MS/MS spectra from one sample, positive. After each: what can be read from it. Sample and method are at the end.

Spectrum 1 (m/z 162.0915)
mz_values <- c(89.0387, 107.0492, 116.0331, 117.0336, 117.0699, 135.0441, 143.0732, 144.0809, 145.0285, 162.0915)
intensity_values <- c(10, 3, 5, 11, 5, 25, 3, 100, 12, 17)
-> Ion C10H12NO+, likely [M+H]+ of C10H11NO; structure open. Class: Indoles and derivatives. Retention time: 561 s.
Chance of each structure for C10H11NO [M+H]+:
0.30 Indole-3-ethanol, OCCc1c[nH]c2ccccc12
0.03 2-(2H-isoindol-5-yl)ethanol, OCCc1ccc2c[nH]cc2c1
0.67 not listed
Peak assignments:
89.0387: C7H5+ (C3H7NO lost)
117.0336: C8H5O+ (C2H7N lost)
117.0699: C9H9+ (CH3NO lost)
144.0809: C10H10N+ (H2O lost)
162.0915: precursor

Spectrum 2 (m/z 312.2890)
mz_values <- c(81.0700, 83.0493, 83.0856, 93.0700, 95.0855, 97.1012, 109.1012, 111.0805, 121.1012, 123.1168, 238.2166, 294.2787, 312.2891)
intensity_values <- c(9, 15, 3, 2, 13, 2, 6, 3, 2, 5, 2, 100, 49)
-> The ion is C19H38NO2+. May be an in-source fragment. Retention time: 563 s.
Peak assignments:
81.0700: C6H9+
83.0493: C5H7O+
95.0855: C7H11+
109.1012: C8H13+
123.1168: C9H15+ (C10H23NO2 lost)
294.2787: C19H36NO+ (H2O lost)
312.2891: precursor

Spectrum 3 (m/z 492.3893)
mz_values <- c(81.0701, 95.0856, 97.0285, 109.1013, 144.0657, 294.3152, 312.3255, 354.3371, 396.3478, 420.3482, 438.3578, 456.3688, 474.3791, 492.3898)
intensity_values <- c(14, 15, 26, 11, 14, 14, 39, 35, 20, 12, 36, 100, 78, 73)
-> Ion C26H54NO7+, likely [M+H]+ of C26H53NO7; structure open. Retention time: 564 s.
Peak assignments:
81.0701: C6H9+
95.0856: C7H11+
97.0285: C5H5O2+
109.1013: C8H13+
144.0657: C6H10NO3+
294.3152: C20H40N+ (C6H14O7 lost)
312.3255: C20H42NO+ (C6H12O6 lost)
354.3371: C22H44NO2+ (C4H10O5 lost)
396.3478: C24H46NO3+ (C2H8O4 lost)
420.3482: C26H46NO3+ (H8O4 lost)
438.3578: C26H48NO4+ (3 H2O lost)
456.3688: C26H50NO5+ (2 H2O lost)
474.3791: C26H52NO6+ (H2O lost)
492.3898: precursor

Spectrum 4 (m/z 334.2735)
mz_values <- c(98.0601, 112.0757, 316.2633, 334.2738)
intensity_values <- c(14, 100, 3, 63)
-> The ion is C21H36NO2+. Retention time: 564 s.
Peak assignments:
98.0601: C5H8NO+
112.0757: C6H10NO+
334.2738: precursor

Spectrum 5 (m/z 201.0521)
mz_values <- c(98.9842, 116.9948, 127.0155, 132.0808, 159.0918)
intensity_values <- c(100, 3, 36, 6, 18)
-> Ion C5H14O6P+, likely [M+H]+ of C5H13O6P; structure open. Retention time: 565 s.
Chance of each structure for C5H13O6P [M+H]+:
0.38 2,3-dihydroxypropyl ethyl hydrogen phosphate, CCOP(=O)(O)OCC(O)CO
0.19 1,3-dihydroxypropan-2-yl ethyl hydrogen phosphate, CCOP(=O)(O)OC(CO)CO
0.43 not listed
Peak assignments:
98.9842: H4O4P+ (C5H10O2 lost)
127.0155: C2H8O4P+ (C3H6O2 lost)

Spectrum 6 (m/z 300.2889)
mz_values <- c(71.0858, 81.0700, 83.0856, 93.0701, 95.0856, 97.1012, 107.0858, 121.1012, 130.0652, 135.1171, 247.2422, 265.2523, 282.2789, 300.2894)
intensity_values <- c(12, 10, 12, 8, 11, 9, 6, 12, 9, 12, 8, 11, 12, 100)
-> The ion is C18H38NO2+. Retention time: 565 s.
Peak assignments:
71.0858: C5H11+
81.0700: C6H9+
83.0856: C6H11+
93.0701: C7H9+
95.0856: C7H11+
97.1012: C7H13+
107.0858: C8H11+ (C10H27NO2 lost)
121.1012: C9H13+ (C9H25NO2 lost)
135.1171: C10H15+ (C8H23NO2 lost)
247.2422: C18H31+ (2 H2O + NH3 lost)
265.2523: C18H33O+ (H2O + NH3 lost)
282.2789: C18H36NO+ (H2O lost)
300.2894: precursor

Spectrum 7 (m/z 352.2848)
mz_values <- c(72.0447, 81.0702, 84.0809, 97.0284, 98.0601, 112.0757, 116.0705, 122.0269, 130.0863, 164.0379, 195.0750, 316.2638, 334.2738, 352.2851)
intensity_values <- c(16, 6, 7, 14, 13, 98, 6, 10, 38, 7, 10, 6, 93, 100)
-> The ion is C21H38NO3+. Retention time: 567 s.
Peak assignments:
72.0447: C3H6NO+
81.0702: C6H9+
84.0809: C5H10N+
97.0284: C5H5O2+
98.0601: C5H8NO+
112.0757: C6H10NO+
116.0705: C5H10NO2+
130.0863: C6H12NO2+
316.2638: C21H34NO+ (2 H2O lost)
334.2738: C21H36NO2+ (H2O lost)
352.2851: precursor

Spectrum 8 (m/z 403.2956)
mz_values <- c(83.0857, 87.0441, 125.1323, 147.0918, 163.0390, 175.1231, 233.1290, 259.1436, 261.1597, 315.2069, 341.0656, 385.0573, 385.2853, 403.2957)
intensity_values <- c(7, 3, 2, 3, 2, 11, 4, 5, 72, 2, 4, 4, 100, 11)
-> The ion is C24H39N2O3+. Retention time: 570 s.
Peak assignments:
83.0857: C6H11+
175.1231: C11H15N2+
259.1436: C15H19N2O2+ (C9H20O lost)
261.1597: C15H21N2O2+ (C9H18O lost)
385.2853: C24H37N2O2+ (H2O lost)
403.2957: precursor

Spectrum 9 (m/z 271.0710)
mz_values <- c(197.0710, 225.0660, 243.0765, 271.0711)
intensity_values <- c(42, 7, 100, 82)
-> Ion C14H11N2O4+, likely [M+H]+ of C14H10N2O4; structure open. Retention time: 572 s.
Peak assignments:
197.0710: C12H9N2O+ (C2H2O3 lost)
225.0660: C13H9N2O2+ (CH2O2 lost)
243.0765: C13H11N2O3+ (CO lost)
271.0711: precursor

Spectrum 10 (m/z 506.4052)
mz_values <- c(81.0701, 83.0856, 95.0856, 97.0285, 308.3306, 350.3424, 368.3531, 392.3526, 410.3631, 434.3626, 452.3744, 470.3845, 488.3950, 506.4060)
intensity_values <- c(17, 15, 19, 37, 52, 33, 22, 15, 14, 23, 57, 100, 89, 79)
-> Ion C27H56NO7+, likely [M+H]+ of C27H55NO7; structure open. Retention time: 575 s.
Peak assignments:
81.0701: C6H9+
83.0856: C6H11+
95.0856: C7H11+
97.0285: C5H5O2+
308.3306: C21H42N+ (C6H14O7 lost)
368.3531: C23H46NO2+ (C4H10O5 lost)
392.3526: C25H46NO2+ (C2H10O5 lost)
410.3631: C25H48NO3+ (C2H8O4 lost)
434.3626: C27H48NO3+ (H8O4 lost)
452.3744: C27H50NO4+ (3 H2O lost)
470.3845: C27H52NO5+ (2 H2O lost)
488.3950: C27H54NO6+ (H2O lost)
506.4060: precursor

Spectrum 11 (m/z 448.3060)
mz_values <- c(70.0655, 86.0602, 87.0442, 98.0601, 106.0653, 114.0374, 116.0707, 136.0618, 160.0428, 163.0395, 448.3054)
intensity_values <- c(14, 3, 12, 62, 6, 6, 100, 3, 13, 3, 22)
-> Ion formula probably C26H42NO5+. Retention time: 579 s.
Peak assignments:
70.0655: C4H8N+
87.0442: C4H7O2+
98.0601: C5H8NO+
106.0653: C7H8N+
116.0707: C5H10NO2+
448.3054: precursor

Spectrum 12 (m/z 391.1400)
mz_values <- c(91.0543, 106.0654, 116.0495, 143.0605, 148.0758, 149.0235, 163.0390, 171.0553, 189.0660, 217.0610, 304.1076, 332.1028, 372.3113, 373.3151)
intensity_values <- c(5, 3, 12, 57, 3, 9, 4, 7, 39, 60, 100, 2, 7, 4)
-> Ion C21H19N4O4+, likely [M+H]+ of C21H18N4O4; structure open. Retention time: 579 s.
Peak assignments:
91.0543: C7H7+
116.0495: C8H6N+
143.0605: C9H7N2+
149.0235: C8H5O3+
163.0390: C9H7O3+
171.0553: C10H7N2O+
189.0660: C10H9N2O2+
217.0610: C11H9N2O3+ (C10H10N2O lost)
304.1076: C18H14N3O2+ (C3H5NO2 lost)

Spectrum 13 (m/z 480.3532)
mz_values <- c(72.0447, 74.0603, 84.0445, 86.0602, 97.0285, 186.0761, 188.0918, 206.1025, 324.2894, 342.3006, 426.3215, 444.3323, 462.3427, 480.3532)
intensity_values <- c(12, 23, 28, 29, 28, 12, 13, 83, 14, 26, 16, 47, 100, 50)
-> The ion is C24H50NO8+. Retention time: 580 s.
Peak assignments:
72.0447: C3H6NO+
74.0603: C3H8NO+
84.0445: C4H6NO+
86.0602: C4H8NO+
97.0285: C5H5O2+
186.0761: C8H12NO4+
188.0918: C8H14NO4+
206.1025: C8H16NO5+
342.3006: C20H40NO3+ (C4H10O5 lost)
426.3215: C24H44NO5+ (3 H2O lost)
444.3323: C24H46NO6+ (2 H2O lost)
462.3427: C24H48NO7+ (H2O lost)
480.3532: precursor

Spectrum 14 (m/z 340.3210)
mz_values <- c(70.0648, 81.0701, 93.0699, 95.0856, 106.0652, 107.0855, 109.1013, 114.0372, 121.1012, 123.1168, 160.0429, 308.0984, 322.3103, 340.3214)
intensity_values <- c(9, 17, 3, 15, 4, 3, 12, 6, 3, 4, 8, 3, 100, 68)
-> Ion C21H42NO2+, likely [M+H]+ of C21H41NO2; structure open. Retention time: 583 s.
Peak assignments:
70.0648: C4H8N+
81.0701: C6H9+
95.0856: C7H11+
106.0652: C7H8N+
109.1013: C8H13+
123.1168: C9H15+
322.3103: C21H40NO+ (H2O lost)
340.3214: precursor

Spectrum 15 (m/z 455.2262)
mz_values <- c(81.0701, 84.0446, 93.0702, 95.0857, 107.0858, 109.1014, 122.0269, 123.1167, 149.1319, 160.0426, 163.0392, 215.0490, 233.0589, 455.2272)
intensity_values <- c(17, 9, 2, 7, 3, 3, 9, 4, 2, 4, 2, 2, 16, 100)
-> Ion C22H32N4NaO5+, likely [M+Na]+ of C22H32N4O5; structure open. Another ion of the same compound would help confirm this. Retention time: 586 s.
Peak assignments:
81.0701: C6H9+
84.0446: C4H6NO+
93.0702: C7H9+
95.0857: C7H11+
107.0858: C8H11+
109.1014: C8H13+
123.1167: C9H15+
149.1319: C11H17+
163.0392: C9H7O3+
455.2272: precursor

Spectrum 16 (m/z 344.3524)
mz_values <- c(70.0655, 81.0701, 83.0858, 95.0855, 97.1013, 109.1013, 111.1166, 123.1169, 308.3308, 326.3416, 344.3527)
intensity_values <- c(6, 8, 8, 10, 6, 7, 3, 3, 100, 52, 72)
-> Ion C21H46NO2+, likely [M+H]+ of C21H45NO2; structure open. Retention time: 587 s.
Peak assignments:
70.0655: C4H8N+
81.0701: C6H9+
83.0858: C6H11+
95.0855: C7H11+
97.1013: C7H13+
109.1013: C8H13+
308.3308: C21H42N+ (2 H2O lost)
326.3416: C21H44NO+ (H2O lost)
344.3527: precursor

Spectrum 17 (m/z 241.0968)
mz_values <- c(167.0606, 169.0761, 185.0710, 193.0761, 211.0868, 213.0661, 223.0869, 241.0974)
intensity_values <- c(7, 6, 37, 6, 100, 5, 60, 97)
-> Ion C14H13N2O2+, likely [M+H]+ of C14H12N2O2; structure open. Retention time: 592 s.
Chance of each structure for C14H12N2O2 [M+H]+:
0.21 3-hydroxy-1-(9H-pyrido[3,4-b]indol-1-yl)propan-1-one, O=C(CCO)c1nccc2c1[nH]c1ccccc12 (in silico)
0.79 not listed
Peak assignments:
167.0606: C11H7N2+ (C3H6O2 lost)
169.0761: C11H9N2+ (C3H4O2 lost)
185.0710: C11H9N2O+ (C3H4O lost)
193.0761: C13H9N2+ (CH4O2 lost)
211.0868: C13H11N2O+ (CH2O lost)
213.0661: C12H9N2O2+ (C2H4 lost)
223.0869: C14H11N2O+ (H2O lost)
241.0974: precursor

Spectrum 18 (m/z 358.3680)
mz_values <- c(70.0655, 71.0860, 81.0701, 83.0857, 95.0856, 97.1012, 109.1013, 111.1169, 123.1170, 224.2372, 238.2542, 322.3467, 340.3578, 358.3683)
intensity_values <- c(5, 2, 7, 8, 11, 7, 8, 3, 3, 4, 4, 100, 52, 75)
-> Ion C22H48NO2+, likely [M+H]+ of C22H47NO2; structure open. Retention time: 595 s.
Peak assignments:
70.0655: C4H8N+
81.0701: C6H9+
83.0857: C6H11+
95.0856: C7H11+
97.1012: C7H13+
109.1013: C8H13+
322.3467: C22H44N+ (2 H2O lost)
340.3578: C22H46NO+ (H2O lost)
358.3683: precursor

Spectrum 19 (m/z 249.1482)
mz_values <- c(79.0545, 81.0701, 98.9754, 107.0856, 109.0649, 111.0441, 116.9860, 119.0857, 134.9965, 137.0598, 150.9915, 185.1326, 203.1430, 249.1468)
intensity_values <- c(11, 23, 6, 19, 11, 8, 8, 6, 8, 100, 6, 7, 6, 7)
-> The ion is C15H21O3+. Retention time: 597 s.
Peak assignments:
79.0545: C6H7+ (C9H14O3 lost)
81.0701: C6H9+ (C9H12O3 lost)
107.0856: C8H11+ (C7H10O3 lost)
109.0649: C7H9O+ (C8H12O2 lost)
111.0441: C6H7O2+ (C9H14O lost)
119.0857: C9H11+ (C6H10O3 lost)
137.0598: C8H9O2+ (C7H12O lost)
185.1326: C14H17+ (CH2O2 + H2O lost)
203.1430: C14H19O+ (CH2O2 lost)
249.1468: precursor

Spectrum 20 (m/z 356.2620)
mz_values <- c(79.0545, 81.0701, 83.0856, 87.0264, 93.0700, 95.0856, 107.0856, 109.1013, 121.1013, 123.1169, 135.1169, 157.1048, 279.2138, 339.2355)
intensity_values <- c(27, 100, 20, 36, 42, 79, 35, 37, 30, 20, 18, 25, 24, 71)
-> Formula only (level 4): ion C20H38NO2S+; adduct uncertain. Retention time: 602 s.
Peak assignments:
79.0545: C6H7+
81.0701: C6H9+
83.0856: C6H11+
87.0264: C4H7S+
93.0700: C7H9+
95.0856: C7H11+
107.0856: C8H11+
109.1013: C8H13+
121.1013: C9H13+
123.1169: C9H15+
135.1169: C10H15+
157.1048: C9H17S+ (C11H21NO2 lost)
279.2138: C18H31S+ (C2H7NO2 lost)
339.2355: C20H35O2S+ (NH3 lost)

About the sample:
Source: Penicillium
Acquired on: Q Exactive
Study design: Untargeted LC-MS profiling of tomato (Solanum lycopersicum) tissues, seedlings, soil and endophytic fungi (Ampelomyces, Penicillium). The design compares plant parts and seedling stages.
Time: 1 week
Method: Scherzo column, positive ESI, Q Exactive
Material: fungal Mycelia
Extract: methanol-water (1:1)
Dataset: Tomato Endophyte Positive Mode
Keywords: Tomato, Endophyte
